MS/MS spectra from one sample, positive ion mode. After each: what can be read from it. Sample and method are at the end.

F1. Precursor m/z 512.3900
89.0599, 67%
95.0856, 100% (C7H11+)
107.0855, 68% (C8H11+)
109.1013, 78% (C8H13+)
133.1012, 77%
147.1170, 70% (C11H15+)
175.1484, 96% (C13H19+)
187.1487, 70% (C14H19+)
201.1639, 72% (C15H21+)
203.1799, 98% (C15H23+)
Assignment: Composition C27H55NNaO6+; not identified further. This ion alone may not settle the call. Eluted at 323 s.

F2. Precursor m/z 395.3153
57.0703, 31% (C4H9+)
71.0858, 72% (C5H11+)
81.0700, 40% (C6H9+)
89.0597, 66%
95.0855, 30% (C7H11+)
99.0804, 36% (C6H11O+)
121.1013, 22%
133.0860, 30%
195.1226, 36%
395.3134, 100% (precursor)
Assignment: Ion C24H43O4+, likely [M+H]+ of C24H42O4; structure open. Eluted at 293 s.

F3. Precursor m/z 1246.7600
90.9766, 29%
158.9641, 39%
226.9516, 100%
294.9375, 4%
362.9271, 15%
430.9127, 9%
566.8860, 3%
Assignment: Unassigned. Eluted at 462 s.

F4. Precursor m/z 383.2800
71.0858, 61% (C5H11+)
81.0700, 36% (C6H9+)
95.0855, 50% (C7H11+)
99.0804, 61% (C6H11O+)
107.0855, 25% (C8H11+)
109.1012, 30% (C8H13+)
237.1850, 42% (C15H25O2+)
319.2631, 52% (C21H35O2+ (CH2O2 + H2O lost))
347.2583, 100% (C22H35O3+ (2 H2O lost))
365.2690, 71% (C22H37O4+ (H2O lost))
Assignment: Ion formula probably C22H39O5+. Eluted at 246 s.

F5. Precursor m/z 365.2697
71.0858, 22% (C5H11+)
81.0700, 26% (C6H9+)
95.0855, 35% (C7H11+)
99.0804, 20% (C6H11O+)
107.0855, 24% (C8H11+)
109.1012, 25% (C8H13+)
123.0803, 23%
347.2581, 84% (C22H35O3+ (H2O lost))
348.2614, 23%
365.2682, 100% (precursor)
Assignment: Composition C22H37O4+; not identified further. May be an in-source fragment of F4. Eluted at 245 s.

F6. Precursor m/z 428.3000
67.0546, 58% (C5H7+)
81.0700, 85% (C6H9+)
93.0699, 74% (C7H9+)
95.0855, 100% (C7H11+)
99.0441, 75% (C5H7O2+)
99.0804, 60% (C6H11O+)
107.0855, 66% (C8H11+)
109.1012, 81% (C8H13+)
125.0961, 72%
163.1117, 57% (C11H15O+)
Assignment: Composition C23H42NO6+; not identified further. Eluted at 247 s.

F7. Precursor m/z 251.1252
59.0496, 100% (C3H7O+)
93.0700, 15% (C7H9+)
99.0440, 14% (C5H7O2+)
105.0699, 14% (C8H9+)
109.0647, 26% (C7H9O+)
123.0807, 24%
224.9269, 26%
226.9227, 61%
232.9290, 22%
251.1259, 65% (precursor)
Assignment: Composition C12H20NaO4+; not identified further. This ion alone may not settle the call. Eluted at 480 s.

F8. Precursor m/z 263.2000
67.0546, 66% (C5H7+)
81.0700, 98% (C6H9+)
93.0699, 78% (C7H9+)
95.0855, 91% (C7H11+)
107.0855, 64% (C8H11+)
109.1012, 72% (C8H13+)
119.0856, 44% (C9H11+)
121.1011, 55%
133.1013, 50%
263.2001, 100% (precursor)
Assignment: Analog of FA 18:4; mass difference -14.0157, -CH2. That gives C17H26O2 ([M+H]+). Most simply one CH2 fewer (demethylated form or lower homolog), position undetermined. The formula is firmer than the structure. Eluted at 243 s.

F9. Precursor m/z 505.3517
81.0700, 10% (C6H9+)
93.0701, 10% (C7H9+)
95.0856, 10% (C7H11+)
97.0650, 7% (C6H9O+)
101.0597, 9% (C5H9O2+)
107.0854, 8% (C8H11+)
109.1013, 10% (C8H13+)
121.1014, 7%
133.1013, 8%
505.3513, 100% (precursor)
Assignment: Ion formula probably C30H49O6+. Eluted at 299 s.

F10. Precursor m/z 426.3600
69.0702, 41% (C5H9+)
81.0701, 100% (C6H9+)
83.0857, 34% (C6H11+)
95.0856, 68% (C7H11+)
97.1013, 35% (C7H13+)
107.0855, 32% (C8H11+)
109.0649, 64% (C7H9O+)
109.1012, 50% (C8H13+)
121.1012, 50%
127.0754, 44% (C7H11O2+)
Assignment: Ion C25H48NO4+, likely [M+NH4]+ of C25H44O4; structure open. Eluted at 303 s.

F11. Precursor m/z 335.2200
71.0857, 13% (C5H11+)
81.0700, 15% (C6H9+)
93.0698, 17% (C7H9+)
95.0855, 19% (C7H11+)
99.0804, 16% (C6H11O+)
107.0855, 14% (C8H11+)
109.0648, 14% (C7H9O+)
191.1066, 20% (C12H15O2+)
289.1793, 13% (C18H25O3+ (C2H6O lost))
335.2192, 100% (precursor)
Assignment: Composition C20H31O4+; not identified further. Eluted at 243 s.

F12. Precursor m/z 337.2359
67.0546, 14% (C5H7+)
71.0858, 13% (C5H11+)
81.0700, 33% (C6H9+)
93.0699, 23% (C7H9+)
95.0855, 23% (C7H11+)
99.0804, 13% (C6H11O+)
107.0855, 17% (C8H11+)
109.0648, 19% (C7H9O+)
109.1012, 16% (C8H13+)
337.2349, 100% (precursor)
Assignment: Ion C20H33O4+, likely [M+H]+ of C20H32O4; structure open. Eluted at 236 s.

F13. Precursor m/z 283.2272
57.0703, 41% (C4H9+)
67.0546, 62% (C5H7+)
71.0858, 42% (C5H11+)
81.0700, 100% (C6H9+)
93.0699, 44% (C7H9+)
95.0855, 94% (C7H11+)
109.1012, 66% (C8H13+)
121.1012, 46%
155.1067, 78% (C9H15O2+)
265.2159, 64% (C17H29O2+ (H2O lost))
Assignment: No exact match. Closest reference: FA 16:1 ([M+H-H2O]+ 237.2213), shifted by +46.0055 (+CH2O2). That gives C17H31O3+. The scaffold is a hypothesis. Eluted at 249 s.

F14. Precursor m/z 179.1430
67.0546, 60% (C5H7+)
79.0544, 45% (C6H7+)
81.0700, 77% (C6H9+ (C6H10O lost))
91.0543, 42% (C7H7+ (C5H12O lost))
93.0699, 37% (C7H9+ (C5H10O lost))
95.0855, 71% (C7H11+ (C5H8O lost))
97.0648, 33% (C6H9O+ (C6H10 lost))
119.0856, 41% (C9H11+ (C3H8O lost))
133.1012, 37%
179.1431, 100% (precursor)
Assignment: Composition C12H19O+; not identified further. Eluted at 251 s.

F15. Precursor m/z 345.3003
69.0702, 53% (C5H9+)
81.0701, 78% (C6H9+)
83.0857, 58% (C6H11+)
95.0856, 75% (C7H11+)
97.1012, 58% (C7H13+)
109.1012, 53% (C8H13+)
121.1012, 38%
133.1012, 49%
245.2264, 100% (C18H29+)
263.2368, 84% (C18H31O+ (C2H10O3 lost))
Assignment: Ion C20H41O4+, likely [M+H]+ of C20H40O4; structure open. Class: Fatty Acyls. Eluted at 269 s.
Chance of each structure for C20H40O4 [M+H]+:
  ethyl 10,18-dihydroxyoctadecanoate, CCOC(=O)CCCCCCCCC(O)CCCCCCCCO: 0.09
  ethyl 9,18-dihydroxyoctadecanoate, CCOC(=O)CCCCCCCC(O)CCCCCCCCCO: 0.07
  not listed: 0.84

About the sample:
Sample origin: Homo sapiens
Instrument: Q Exactive
This injection: time: day 6; method: C18 reverse phase, positive ESI, Q Exactive; material: oral cavity swab; extract: ethanol-water (9:1)
Repository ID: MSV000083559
